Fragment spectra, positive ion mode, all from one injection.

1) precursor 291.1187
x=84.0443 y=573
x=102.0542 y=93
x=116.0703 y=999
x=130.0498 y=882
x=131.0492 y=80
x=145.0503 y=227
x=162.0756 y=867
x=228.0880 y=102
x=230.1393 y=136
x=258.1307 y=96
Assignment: C11H19N2O7+; most likely C11H18N2O7 as [M+H]+. No structure assigned. It comes off at 227 s.
Structure candidates for C11H18N2O7 [M+H]+, most likely first: COC(=O)CCC(NC(=O)CCC(N)C(=O)O)C(=O)O (in silico) 21%; COC(=O)C(N)CCC(=O)NC(CCC(=O)O)C(=O)O 3%; other 76%
Assigned peaks: 162.0756 = C6H12NO4+ (loss of C5H7NO3); 131.0492 = C9H7O+ (loss of C2H12N2O6); 130.0498 = C5H8NO3+ (loss of C6H11NO4); 116.0703 = C5H10NO2+ (loss of C6H9NO5); 102.0542 = C4H8NO2+ (loss of C7H11NO5); 84.0443 = C4H6NO+

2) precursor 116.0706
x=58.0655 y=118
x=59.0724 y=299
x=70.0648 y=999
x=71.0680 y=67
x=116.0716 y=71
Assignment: Proline, O=C(O)C1CCCN1; C5H9NO2, [M+H]+. No standard was run. It comes off at 81 s.
Structure candidates for C5H9NO2 [M+H]+, most likely first: Proline, O=C(O)C1CCCN1 91%; other 9%
Assigned peaks: 116.0716 = precursor; 70.0648 = C4H8N+ pyrrolinium (proline/pyrrolidine immonium); 58.0655 = C3H8N+ (loss of C2H2O2)

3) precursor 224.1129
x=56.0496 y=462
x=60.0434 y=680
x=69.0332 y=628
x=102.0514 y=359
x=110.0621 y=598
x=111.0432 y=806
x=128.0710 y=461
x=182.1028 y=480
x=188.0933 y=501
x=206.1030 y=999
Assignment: C8H18NO6+; most likely C8H17NO6 as [M+H]+. No structure assigned. It comes off at 86 s.
Structure candidates for C8H17NO6 [M+H]+, most likely first: N-(1,3,4,5,6-pentahydroxyhexan-2-yl)acetamide, CC(=O)NC(CO)C(O)C(O)C(O)CO 45%; N-[(2S,3R,4R,5R)-2,3,4,5,6-pentahydroxyhexyl]acetamide, CC(=O)NCC(O)C(O)C(O)C(O)CO 10%; CC(=O)NC(CO)C(O)C(CO)OCO 4%; other 41%
Assigned peaks: 206.1030 = C8H16NO5+ (loss of H2O); 182.1028 = C6H16NO5+ (loss of C2H2O); 128.0710 = C6H10NO2+ (loss of C2H8O4); 111.0432 = C6H7O2+ (loss of C2H11NO4); 69.0332 = C4H5O+ (loss of C4H13NO5); 60.0434 = C2H6NO+ (loss of C6H12O5); 56.0496 = C3H6N+ (loss of C5H12O6)

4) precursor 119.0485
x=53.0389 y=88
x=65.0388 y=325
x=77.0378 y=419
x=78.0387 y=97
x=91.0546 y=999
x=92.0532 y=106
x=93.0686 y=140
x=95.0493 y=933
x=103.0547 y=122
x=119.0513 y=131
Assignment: Ion formula C8H7O+; adduct and structure open. May be an in-source fragment. It comes off at 151 s.
Assigned peaks: 91.0546 = C7H7+ (loss of CO); 77.0378 = C6H5+ (loss of C2H2O); 65.0388 = C5H5+ (loss of C3H2O); 53.0389 = C4H5+ (loss of C4H2O)

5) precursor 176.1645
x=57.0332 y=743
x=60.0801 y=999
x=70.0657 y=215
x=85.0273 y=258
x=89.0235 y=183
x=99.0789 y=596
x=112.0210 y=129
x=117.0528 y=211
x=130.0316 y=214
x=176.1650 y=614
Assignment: Ion formula C9H22NO2+; adduct and structure open. It comes off at 89 s.
Structure candidates for C9H22NO2 [M]+, most likely first: CCC(O)CC(O)C[N+](C)(C)C (in silico) 16%; 5,6-dihydroxyhexyl(trimethyl)azanium, C[N+](C)(C)CCCCC(O)CO 5%; (2-hydroxy-3-propoxypropyl)-trimethylazanium, CCCOCC(O)C[N+](C)(C)C 3%; other 76%
Assigned peaks: 176.1650 = precursor; 70.0657 = C4H8N+ (loss of C5H14O2); 60.0801 = C3H10N+ (loss of C6H12O2); 57.0332 = C3H5O+ (loss of C6H17NO)

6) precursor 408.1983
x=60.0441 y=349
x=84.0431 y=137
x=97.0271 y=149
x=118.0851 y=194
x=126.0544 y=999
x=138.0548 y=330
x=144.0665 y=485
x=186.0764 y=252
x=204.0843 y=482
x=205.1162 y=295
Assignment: C16H30N3O9+; most likely C16H29N3O9 as [M+H]+. No structure assigned. It comes off at 202 s.
Structure candidates for C16H29N3O9 [M+H]+, most likely first: CC(=O)NC1C(OCC(N)C(=O)NC(C(=O)O)C(C)C)OC(CO)C(O)C1O (in silico) 20%; other 80%
Assigned peaks: 186.0764 = C8H12NO4+; 138.0548 = C7H8NO2+; 126.0544 = C6H8NO2+; 118.0851 = C5H12NO2+; 97.0271 = C3H3N3O+•; 60.0441 = C2H6NO+

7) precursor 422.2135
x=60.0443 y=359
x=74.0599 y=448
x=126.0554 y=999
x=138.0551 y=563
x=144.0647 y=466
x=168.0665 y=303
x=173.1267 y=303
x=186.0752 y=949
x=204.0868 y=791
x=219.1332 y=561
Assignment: C17H32N3O9+; most likely C17H31N3O9 as [M+H]+. No structure assigned. It comes off at 223 s.
Structure candidates for C17H31N3O9 [M+H]+, most likely first: CC(=O)NC1C(OC(C)C(N)C(=O)NC(C(=O)O)C(C)C)OC(CO)C(O)C1O (in silico) 17%; other 83%
Assigned peaks: 219.1332 = C9H19N2O4+; 204.0868 = C8H14NO5+; 186.0752 = C8H12NO4+; 144.0647 = C6H10NO3+; 138.0551 = C7H8NO2+; 126.0554 = C6H8NO2+; 74.0599 = C3H8NO+; 60.0443 = C2H6NO+

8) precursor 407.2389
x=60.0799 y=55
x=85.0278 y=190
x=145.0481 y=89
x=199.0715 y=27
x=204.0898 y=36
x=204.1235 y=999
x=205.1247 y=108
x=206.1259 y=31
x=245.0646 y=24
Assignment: Ion formula C18H35N2O8+; adduct and structure open. It comes off at 117 s.
Assigned peaks: 204.1235 = C9H18NO4+; 85.0278 = C4H5O2+; 60.0799 = C3H10N+

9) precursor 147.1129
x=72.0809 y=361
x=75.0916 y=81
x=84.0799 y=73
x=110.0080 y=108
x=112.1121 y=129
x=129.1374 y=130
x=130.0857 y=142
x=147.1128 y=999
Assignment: Ion formula C6H15N2O2+; adduct and structure open. It comes off at 65 s.
Assigned peaks: 147.1128 = precursor; 130.0857 = C6H12NO2+ (loss of NH3); 84.0799 = C5H10N+ (loss of CH5NO2); 75.0916 = C3H11N2+ (loss of C3H4O2); 72.0809 = C4H10N+ (loss of C2H5NO2)

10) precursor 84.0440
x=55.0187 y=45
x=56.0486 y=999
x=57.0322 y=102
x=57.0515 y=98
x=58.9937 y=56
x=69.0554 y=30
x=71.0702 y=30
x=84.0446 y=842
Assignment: Ion formula C4H6NO+; adduct and structure open. May be an in-source fragment. It comes off at 96 s.
Assigned peaks: 84.0446 = precursor; 56.0486 = C3H6N+ (loss of CO); 55.0187 = C3H3O+ (loss of CH3N)

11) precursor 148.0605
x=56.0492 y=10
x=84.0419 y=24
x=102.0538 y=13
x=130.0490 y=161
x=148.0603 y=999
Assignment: C5H10NO4+; most likely C5H9NO4 as [M+H]+. No structure assigned. It comes off at 82 s.
Structure candidates for C5H9NO4 [M+H]+, most likely first: glutamic acid, NC(CCC(=O)O)C(=O)O 44%; 4-Hydroxyglutamate semialdehyde, NC(CC(O)C=O)C(=O)O 11%; other 45%
Assigned peaks: 148.0603 = precursor; 130.0490 = C5H8NO3+ (loss of H2O); 102.0538 = C4H8NO2+ (loss of CH2O2); 56.0492 = C3H6N+ (loss of C2H4O4)

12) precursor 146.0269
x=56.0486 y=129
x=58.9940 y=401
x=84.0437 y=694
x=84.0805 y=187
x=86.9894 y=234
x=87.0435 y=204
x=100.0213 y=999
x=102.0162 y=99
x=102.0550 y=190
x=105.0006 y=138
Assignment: Ion formula C5H8NO2S+; adduct and structure open. It comes off at 89 s.
Assigned peaks: 105.0006 = C3H5O2S+ (loss of C2H3N); 102.0550 = C4H8NO2+ (loss of CS); 100.0213 = C4H6NS+ (loss of CH2O2); 87.0435 = C4H7O2+ (loss of CHNS); 86.9894 = C3H3OS+ (loss of C2H5NO); 84.0437 = C4H6NO+ (loss of CH2OS); 58.9940 = C2H3S+ (loss of C3H5NO2); 56.0486 = C3H6N+ (loss of C2H2O2S)

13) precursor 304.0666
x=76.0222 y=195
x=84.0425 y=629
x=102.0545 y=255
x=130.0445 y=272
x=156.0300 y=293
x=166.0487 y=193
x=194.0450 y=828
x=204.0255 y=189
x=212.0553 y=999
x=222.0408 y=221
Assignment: Ion formula C11H14NO9+; adduct and structure open. It comes off at 139 s.
Structure candidates, most likely first: O=C(O)CCC(C(=O)O)N1C(=O)CC(O)(CC(=O)O)C1=O as [M+H]+ 17%; O=C(O)CCC(NC(=O)CC(O)(CC(=O)O)C(=O)O)C(=O)O as [M+H-H2O]+ 7%; other 76%
Assigned peaks: 212.0553 = C9H10NO5+ (loss of C2H4O4); 204.0255 = C7H8O7+•; 194.0450 = C9H8NO4+ (loss of C2H6O5); 166.0487 = C8H8NO3+ (loss of C3H6O6); 102.0545 = C4H8NO2+

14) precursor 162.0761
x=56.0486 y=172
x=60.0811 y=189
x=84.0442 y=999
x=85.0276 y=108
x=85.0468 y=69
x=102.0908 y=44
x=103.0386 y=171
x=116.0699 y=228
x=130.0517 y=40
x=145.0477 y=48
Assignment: Level 3: C6H11NO4 | [M+H]+ | Glutamic acid gamma methyl ester or isomer | COC(=O)CCC(N)C(=O)O. It comes off at 93 s.
Assigned peaks: 116.0699 = C5H10NO2+ (loss of CH2O2); 103.0386 = C4H7O3+ (loss of C2H5NO); 85.0276 = C4H5O2+ (loss of C2H7NO2); 84.0442 = C4H6NO+ (loss of C2H6O3); 56.0486 = C3H6N+ (loss of C3H6O4)

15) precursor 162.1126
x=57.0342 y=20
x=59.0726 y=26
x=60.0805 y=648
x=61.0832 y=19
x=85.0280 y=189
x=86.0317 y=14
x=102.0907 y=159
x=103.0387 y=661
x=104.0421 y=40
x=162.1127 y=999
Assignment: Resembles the [M+H]+ spectrum of 5-Aminovaleric acid betaine (C[N+](C)(C)CCCCC(=O)[O-], m/z 160.1332); the precursor differs by +O -CH2. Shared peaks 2, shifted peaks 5. Likely C7H15NO3, observed as [M+H]+. It comes off at 79 s.
Assigned peaks: 162.1127 = precursor; 103.0387 = C4H7O3+ (loss of C3H9N); 85.0280 = C4H5O2+ (loss of C3H11NO); 60.0805 = C3H10N+ (loss of C4H6O3); 57.0342 = C3H5O+ (loss of C4H11NO2)

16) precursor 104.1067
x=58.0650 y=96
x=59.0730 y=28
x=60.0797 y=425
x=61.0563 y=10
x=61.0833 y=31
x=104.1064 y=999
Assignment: Choline, C[N+](C)(C)CCO; C5H14NO, [M]+. No standard was run. It comes off at 77 s.
Structure candidates for C5H14NO [M]+, most likely first: Choline, C[N+](C)(C)CCO 93%; other 7%
Assigned peaks: 104.1064 = precursor; 60.0797 = C3H10N+ protonated trimethylamine; 58.0650 = C3H8N+ dimethyliminium

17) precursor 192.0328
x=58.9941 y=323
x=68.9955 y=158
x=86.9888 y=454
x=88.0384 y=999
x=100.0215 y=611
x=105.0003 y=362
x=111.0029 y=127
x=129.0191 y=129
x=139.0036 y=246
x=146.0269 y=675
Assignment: Ion formula C6H10NO4S+; adduct and structure open. Likely class: Carboxylic acids and derivatives. It comes off at 128 s.
Assigned peaks: 146.0269 = C5H8NO2S+ (loss of CH2O2); 105.0003 = C3H5O2S+ (loss of C3H5NO2); 100.0215 = C4H6NS+ (loss of C2H4O4); 88.0384 = C3H6NO2+ (loss of C3H4O2S); 86.9888 = C3H3OS+ (loss of C3H7NO3); 58.9941 = C2H3S+ (loss of C4H7NO4)

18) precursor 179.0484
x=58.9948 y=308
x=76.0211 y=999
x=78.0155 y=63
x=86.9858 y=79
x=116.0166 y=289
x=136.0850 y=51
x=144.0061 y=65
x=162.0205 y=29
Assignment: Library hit: Cys-gly; C5H10N2O3S; [M+H]+; NC(CS)C(O)=NCC(=O)O. It comes off at 122 s.
Assigned peaks: 116.0166 = C4H6NOS+ (loss of CH5NO2); 76.0211 = C2H6NS+ (loss of C3H5NO3); 58.9948 = C2H3S+ (loss of C3H8N2O3)

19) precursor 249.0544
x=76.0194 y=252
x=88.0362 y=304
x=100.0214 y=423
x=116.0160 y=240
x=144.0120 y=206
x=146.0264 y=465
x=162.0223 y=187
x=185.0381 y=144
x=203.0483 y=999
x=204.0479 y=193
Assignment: C8H13N2O5S+; most likely C8H12N2O5S as [M+H]+. No structure assigned. It comes off at 233 s.
Structure candidates for C8H12N2O5S [M+H]+, most likely first: CC1(C(=O)O)NC(C(=O)NCC(=O)O)CS1 (in silico) 17%; O=C(O)CNC(=O)C1CSCC(C(=O)O)N1 (in silico) 3%; other 80%
Assigned peaks: 203.0483 = C7H11N2O3S+ (loss of CH2O2); 185.0381 = C7H9N2O2S+ (loss of CH2O2 + H2O); 162.0223 = C5H8NO3S+ (loss of C3H5NO2); 146.0264 = C5H8NO2S+ (loss of C3H5NO3); 144.0120 = C5H6NO2S+ (loss of C3H7NO3); 116.0160 = C4H6NOS+ (loss of C4H7NO4); 100.0214 = C4H6NS+ (loss of C4H7NO5)

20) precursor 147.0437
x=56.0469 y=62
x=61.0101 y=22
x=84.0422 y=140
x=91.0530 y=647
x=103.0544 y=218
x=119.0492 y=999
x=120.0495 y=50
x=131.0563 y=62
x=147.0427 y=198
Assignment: Ion formula C9H7O2+; adduct and structure open. May be an in-source fragment. It comes off at 150 s.
Assigned peaks: 147.0427 = precursor; 119.0492 = C8H7O+ (loss of CO); 103.0544 = C8H7+ (loss of CO2); 91.0530 = C7H7+ (loss of C2O2)

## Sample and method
Source: Homo sapiens
Mass spectrometer: 6545 Q-TOF LC/MS
Preparation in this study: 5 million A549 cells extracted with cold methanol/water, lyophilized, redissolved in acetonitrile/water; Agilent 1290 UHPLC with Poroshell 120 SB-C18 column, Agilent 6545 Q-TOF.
Material: lung cancer cell lysate
Strain: A549
Dataset: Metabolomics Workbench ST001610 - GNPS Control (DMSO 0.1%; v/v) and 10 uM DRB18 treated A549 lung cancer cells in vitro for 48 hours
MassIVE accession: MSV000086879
